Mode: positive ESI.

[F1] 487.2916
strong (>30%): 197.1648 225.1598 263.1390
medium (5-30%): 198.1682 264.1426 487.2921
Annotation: Composition C26H39N4O5+; not identified further. Another ion of the same compound would help confirm this. Confidence 0.90. Elutes at 209 s.

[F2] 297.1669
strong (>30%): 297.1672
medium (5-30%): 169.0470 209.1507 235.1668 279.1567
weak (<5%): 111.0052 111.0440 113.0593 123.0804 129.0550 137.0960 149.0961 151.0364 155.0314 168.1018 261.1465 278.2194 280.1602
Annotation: Assigned ions: 279.1567 C14H24NaO4+, 235.1668 C13H24NaO2+, 169.0470 C6H10NaO4+. Likely formula C14H26O5 ([M+Na]+, ion C14H26NaO5+). Confidence 0.94. Elutes at 297 s.

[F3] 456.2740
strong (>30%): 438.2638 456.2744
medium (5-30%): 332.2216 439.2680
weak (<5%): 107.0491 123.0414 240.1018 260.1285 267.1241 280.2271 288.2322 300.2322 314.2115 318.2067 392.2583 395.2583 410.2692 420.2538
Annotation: Main product ions: 438.2638 C27H36NO4+, 420.2538 C27H34NO3+, 332.2216 C20H30NO3+, 107.0491 C7H7O+. Composition C27H38NO5+; not identified further. Confidence 1.00. Elutes at 304 s.

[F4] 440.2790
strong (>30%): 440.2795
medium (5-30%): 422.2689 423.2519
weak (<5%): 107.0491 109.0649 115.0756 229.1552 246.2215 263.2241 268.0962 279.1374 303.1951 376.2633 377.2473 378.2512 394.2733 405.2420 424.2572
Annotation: Main product ions: 423.2519 C27H35O4+, 422.2689 C27H36NO3+, 377.2473 C26H33O2+, 279.1374 C19H19O2+. Composition C27H38NO4+; not identified further. Confidence 0.98. Elutes at 284 s.

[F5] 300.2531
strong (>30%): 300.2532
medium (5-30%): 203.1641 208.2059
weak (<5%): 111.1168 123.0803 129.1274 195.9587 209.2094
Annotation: Fragment formulas: 208.2059 C14H26N+, 203.1641 C11H23O3+, 129.1274 C8H17O+, 123.0803 C8H11O+, 111.1168 C8H15+. Best formula C17H33NO3 as [M+H]+; not identified further. Elutes at 241 s.

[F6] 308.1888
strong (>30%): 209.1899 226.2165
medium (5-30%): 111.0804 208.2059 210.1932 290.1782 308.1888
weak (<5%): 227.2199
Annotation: Fragments: 290.1782 C14H28NO3S+, 226.2165 C14H28NO+, 209.1899 C14H25O+, 208.2059 C14H26N+, 111.0804 C7H11O+. Likely formula C14H29NO4S ([M+H]+, ion C14H30NO4S+). Confidence 0.91. Elutes at 225 s.

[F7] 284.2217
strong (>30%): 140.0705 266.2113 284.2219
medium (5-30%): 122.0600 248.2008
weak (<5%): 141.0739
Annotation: Likely formula C16H29NO3 ([M+H]+, ion C16H30NO3+). Confidence 0.91. Elutes at 301 s.

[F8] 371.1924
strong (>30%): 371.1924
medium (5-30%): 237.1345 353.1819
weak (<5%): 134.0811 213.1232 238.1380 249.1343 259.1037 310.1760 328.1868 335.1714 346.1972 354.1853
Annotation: Assigned ions: 353.1819 C16H25N4O5+, 237.1345 C11H17N4O2+. Likely formula C16H26N4O6 ([M+H]+, ion C16H27N4O6+). Confidence 0.81. Elutes at 215 s.

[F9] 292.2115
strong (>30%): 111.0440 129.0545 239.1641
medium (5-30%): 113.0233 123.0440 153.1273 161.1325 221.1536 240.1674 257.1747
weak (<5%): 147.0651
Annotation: Peaks explained: 129.0545 C6H9O3+, 111.0440 C6H7O2+. Likely formula C14H26O5 ([M+NH4]+, ion C14H30NO5+). Confidence 0.99. Elutes at 298 s.

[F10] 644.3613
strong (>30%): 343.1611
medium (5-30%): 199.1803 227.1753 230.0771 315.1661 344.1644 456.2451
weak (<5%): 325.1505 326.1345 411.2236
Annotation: Fragments: 456.2451 C20H34N5O7+, 230.0771 C8H12N3O5+. Likely formula C28H49N7O10 ([M+H]+, ion C28H50N7O10+). Confidence 1.00. Elutes at 186 s.

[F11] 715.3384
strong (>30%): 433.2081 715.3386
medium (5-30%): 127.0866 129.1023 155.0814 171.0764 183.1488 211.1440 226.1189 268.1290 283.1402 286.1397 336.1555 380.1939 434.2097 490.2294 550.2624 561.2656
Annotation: Assigned ions: 490.2294 C23H32N5O7+, 336.1555 C16H22N3O5+, 155.0814 C7H11N2O2+, 127.0866 C6H11N2O+. Likely formula C33H46N8O10 ([M+H]+, ion C33H47N8O10+). Confidence 0.97. Elutes at 153 s.

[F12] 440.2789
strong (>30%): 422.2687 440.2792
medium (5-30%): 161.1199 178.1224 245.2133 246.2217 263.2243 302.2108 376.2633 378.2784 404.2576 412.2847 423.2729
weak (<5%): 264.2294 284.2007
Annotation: Fragment formulas: 422.2687 C27H36NO3+, 246.2217 C17H28N+. Composition C27H38NO4+; not identified further. Confidence 1.00. Elutes at 310 s.

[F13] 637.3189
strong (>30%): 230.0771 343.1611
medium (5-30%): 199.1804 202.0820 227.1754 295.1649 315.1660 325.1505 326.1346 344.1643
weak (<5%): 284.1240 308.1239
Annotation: Likely formula C29H44N6O10 ([M+H]+, ion C29H45N6O10+). Confidence 1.00. Elutes at 168 s.

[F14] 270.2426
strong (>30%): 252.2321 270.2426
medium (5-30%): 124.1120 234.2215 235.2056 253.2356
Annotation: Peaks explained: 252.2321 C16H30NO+, 235.2056 C16H27O+, 234.2215 C16H28N+, 124.1120 C8H14N+. Likely formula C16H31NO2 ([M+H]+, ion C16H32NO2+). Confidence 0.87. Elutes at 297 s.
Possible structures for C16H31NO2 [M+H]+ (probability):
  CCCCCCCC1CC(O)CC2(CCCCN2)O1 (in silico), p=12%
  none of these, p=88%

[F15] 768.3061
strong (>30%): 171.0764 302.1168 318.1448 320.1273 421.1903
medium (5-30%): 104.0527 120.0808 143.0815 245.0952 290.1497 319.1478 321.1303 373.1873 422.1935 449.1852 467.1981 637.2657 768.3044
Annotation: Assigned ions: 290.1497 C15H20N3O3+, 245.0952 C10H17N2O3S+, 171.0764 C7H11N2O3+, 143.0815 C6H11N2O2+, 120.0808 C8H10N+, 104.0527 C4H10NS+. Likely formula C33H49N7O10S2 ([M+H]+, ion C33H50N7O10S2+). Confidence 0.91. Elutes at 192 s.
Possible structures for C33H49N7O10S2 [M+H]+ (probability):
  CSCCC(N)C(=O)N1CC(O)CC1C(=O)NCC(=O)NC(Cc1ccccc1)C(=O)N1CC(O)CC1C(=O)NCC(=O)NC(CCSC)C(=O)O (in silico), p=13%
  none of these, p=87%

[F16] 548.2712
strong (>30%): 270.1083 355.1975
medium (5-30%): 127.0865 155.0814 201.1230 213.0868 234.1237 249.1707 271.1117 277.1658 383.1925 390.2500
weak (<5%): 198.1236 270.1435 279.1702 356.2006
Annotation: Fragments: 355.1975 C16H27N4O5+, 270.1083 C11H16N3O5+, 234.1237 C12H16N3O2+, 127.0865 C6H11N2O+. Likely formula C26H37N5O8 ([M+H]+, ion C26H38N5O8+). Confidence 0.99. Elutes at 189 s.

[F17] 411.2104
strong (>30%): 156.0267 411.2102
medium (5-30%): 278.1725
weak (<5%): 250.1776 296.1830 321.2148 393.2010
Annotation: Main product ions: 278.1725 C14H25NNaO3+, 250.1776 C13H25NNaO2+, 156.0267 C4H7NNaO4+. Likely formula C18H32N2O7 ([M+Na]+, ion C18H32N2NaO7+). Confidence 0.99. Elutes at 269 s.

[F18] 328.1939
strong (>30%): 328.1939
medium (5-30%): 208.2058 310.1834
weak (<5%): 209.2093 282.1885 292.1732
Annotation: Assigned ions: 310.1834 C17H28NO2S+, 282.1885 C16H28NOS+, 208.2058 C14H26N+. Ion formula probably C17H30NO3S+. Confidence 0.66. Elutes at 292 s.

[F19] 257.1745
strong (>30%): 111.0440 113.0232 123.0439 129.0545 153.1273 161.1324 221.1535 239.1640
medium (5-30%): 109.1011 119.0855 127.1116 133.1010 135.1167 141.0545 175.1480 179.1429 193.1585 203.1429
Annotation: Peaks explained: 153.1273 C10H17O+, 111.0440 C6H7O2+. Likely formula C14H24O4 ([M+H]+, ion C14H25O4+). Confidence 0.90. Elutes at 298 s.

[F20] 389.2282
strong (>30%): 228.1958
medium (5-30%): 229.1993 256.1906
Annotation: Likely formula C18H32N2O7 ([M+H]+, ion C18H33N2O7+). Confidence 0.94. Elutes at 268 s.

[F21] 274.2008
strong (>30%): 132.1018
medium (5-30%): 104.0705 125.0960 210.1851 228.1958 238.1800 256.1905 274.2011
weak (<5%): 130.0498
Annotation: Assigned ions: 256.1905 C14H26NO3+, 228.1958 C13H26NO2+, 210.1851 C13H24NO+, 132.1018 C6H14NO2+, 125.0960 C8H13O+, 104.0705 C4H10NO2+. Likely formula C14H27NO4 ([M+H]+, ion C14H28NO4+). Confidence 0.99. Elutes at 287 s.

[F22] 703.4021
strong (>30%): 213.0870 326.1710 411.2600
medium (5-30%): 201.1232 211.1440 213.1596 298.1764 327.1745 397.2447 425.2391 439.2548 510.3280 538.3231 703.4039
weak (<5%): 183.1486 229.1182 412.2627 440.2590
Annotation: Fragments: 326.1710 C15H24N3O5+, 213.0870 C9H13N2O4+. Likely formula C35H54N6O9 ([M+H]+, ion C35H55N6O9+). Confidence 0.98. Elutes at 241 s.

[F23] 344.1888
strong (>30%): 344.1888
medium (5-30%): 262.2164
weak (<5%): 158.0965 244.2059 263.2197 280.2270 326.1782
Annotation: Level 4: C17H29NO4S | [M+H]+. Elutes at 247 s.

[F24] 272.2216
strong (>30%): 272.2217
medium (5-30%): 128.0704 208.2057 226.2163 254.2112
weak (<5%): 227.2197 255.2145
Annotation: Main product ions: 254.2112 C15H28NO2+, 226.2163 C14H28NO+, 208.2057 C14H26N+, 128.0704 C6H10NO2+. Likely formula C15H29NO3 ([M+H]+, ion C15H30NO3+). Confidence 0.99. Elutes at 245 s.

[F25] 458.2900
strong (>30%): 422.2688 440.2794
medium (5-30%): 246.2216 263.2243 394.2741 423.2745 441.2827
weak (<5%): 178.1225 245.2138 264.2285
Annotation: Composition C27H40NO5+; not identified further. Confidence 1.00. Elutes at 280 s.

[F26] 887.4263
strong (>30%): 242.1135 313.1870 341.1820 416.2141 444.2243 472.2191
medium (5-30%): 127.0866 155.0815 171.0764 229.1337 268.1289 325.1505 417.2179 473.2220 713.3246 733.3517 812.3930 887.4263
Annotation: Main product ions: 242.1135 C10H16N3O4+, 171.0764 C7H11N2O3+, 127.0866 C6H11N2O+. Likely formula C40H58N10O13 ([M+H]+, ion C40H59N10O13+). Confidence 0.90. Elutes at 149 s.

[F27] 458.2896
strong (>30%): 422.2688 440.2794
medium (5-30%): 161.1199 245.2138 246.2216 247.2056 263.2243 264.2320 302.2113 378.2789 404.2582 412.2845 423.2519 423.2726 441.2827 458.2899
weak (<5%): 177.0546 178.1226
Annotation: Fragments: 440.2794 C27H38NO4+, 422.2688 C27H36NO3+, 246.2216 C17H28N+. Composition C27H40NO5+; not identified further. Confidence 1.00. Elutes at 315 s.

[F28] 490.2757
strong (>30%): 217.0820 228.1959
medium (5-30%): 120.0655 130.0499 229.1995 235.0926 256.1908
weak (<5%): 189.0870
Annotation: Fragments: 228.1959 C13H26NO2+, 217.0820 C8H13N2O5+. Composition C22H40N3O9+; not identified further. Confidence 1.00. Elutes at 269 s.

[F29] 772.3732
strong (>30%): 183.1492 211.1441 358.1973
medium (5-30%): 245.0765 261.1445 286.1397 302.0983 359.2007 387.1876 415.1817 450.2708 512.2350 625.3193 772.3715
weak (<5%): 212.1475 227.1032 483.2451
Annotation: Peaks explained: 358.1973 C16H28N3O6+, 302.0983 C11H16N3O7+, 286.1397 C12H20N3O5+, 261.1445 C11H21N2O5+, 211.1441 C11H19N2O2+, 183.1492 C10H19N2O+. Likely formula C33H53N7O14 ([M+H]+, ion C33H54N7O14+). Confidence 0.97. Elutes at 141 s.

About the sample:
Organism: Pseudomonas sp. GM16
Instrument: Q Exactive
Study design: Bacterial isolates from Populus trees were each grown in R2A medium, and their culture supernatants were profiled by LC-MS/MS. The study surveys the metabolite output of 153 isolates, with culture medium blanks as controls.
Sample: material: culture supernatant; extract: methanol-water (1:1); medium: R2A; method: C18 reverse phase, positive mode, Q Exactive; strain: Pseudomonas sp. GM16
Title: Populus trees 153 microbial isolates
MassIVE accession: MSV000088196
